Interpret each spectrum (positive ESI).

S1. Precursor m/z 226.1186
110.0838 21
123.0915 100 C7H11N2+
140.1184 3
167.0819 13 C8H11N2O2+
180.1133 9 C9H14N3O+
182.1287 29 C9H16N3O+
184.1079 14 C8H14N3O2+
208.1080 9 C10H14N3O2+
226.1185 99 precursor
C10H16N3O3+; most likely C10H15N3O3 as [M+H]+. No structure assigned. Likely class: Carboxylic acids and derivatives. Retention time: 0.4 min.
Chance of each structure for C10H15N3O3 [M+H]+: CC(=O)NC(Cc1cnc(C)n1C)C(=O)O (in silico) (0.14); CC(=O)NC(Cc1c(C)ncn1C)C(=O)O (in silico) (0.03); none of these (0.83)

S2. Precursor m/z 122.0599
60.9868 1
62.9294 1
78.9972 1
80.0496 15 C5H6N+
97.0075 11
99.0031 2
104.0085 1
105.0698 1
106.0732 1
116.9662 3
120.0236 1
122.0599 100 precursor
Composition C7H8NO+; not identified further. Retention time: 0.5 min.
Chance of each structure: 3-acetylpyridine, CC(=O)c1cccnc1 as [M+H]+ (0.25); 1-pyridin-1-ium-1-ylethanone, CC(=O)[n+]1ccccc1 as [M]+ (0.11); 2-Acetylpyridine, CC(=O)c1ccccn1 as [M+H]+ (0.10); Verrucarin E, CC(=O)c1c[nH]cc1CO as [M+H-H2O]+ (0.04); none of these (0.50)

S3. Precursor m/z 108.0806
60.0549 2
69.9015 2
71.9295 5
73.9211 2
91.0543 12 C7H7+
93.0574 12 C6H7N+•
108.0807 100 precursor
C7H10N+; most likely C7H9N as [M+H]+. No structure assigned. Likely class: Benzene and substituted derivatives. Retention time: 0.5 min.
Chance of each structure for C7H9N [M+H]+: o-Toluidine, Cc1ccccc1N (0.49); 4-Methylaniline, Cc1ccc(N)cc1 (0.17); none of these (0.34)

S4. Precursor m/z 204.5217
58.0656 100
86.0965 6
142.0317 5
No confident match or formula. Retention time: 0.9 min.

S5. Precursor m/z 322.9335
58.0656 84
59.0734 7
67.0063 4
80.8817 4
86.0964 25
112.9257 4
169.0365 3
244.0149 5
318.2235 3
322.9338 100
Unknown. Retention time: 1.1 min.

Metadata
MS platform: Q Exactive
Run type: blank
Method: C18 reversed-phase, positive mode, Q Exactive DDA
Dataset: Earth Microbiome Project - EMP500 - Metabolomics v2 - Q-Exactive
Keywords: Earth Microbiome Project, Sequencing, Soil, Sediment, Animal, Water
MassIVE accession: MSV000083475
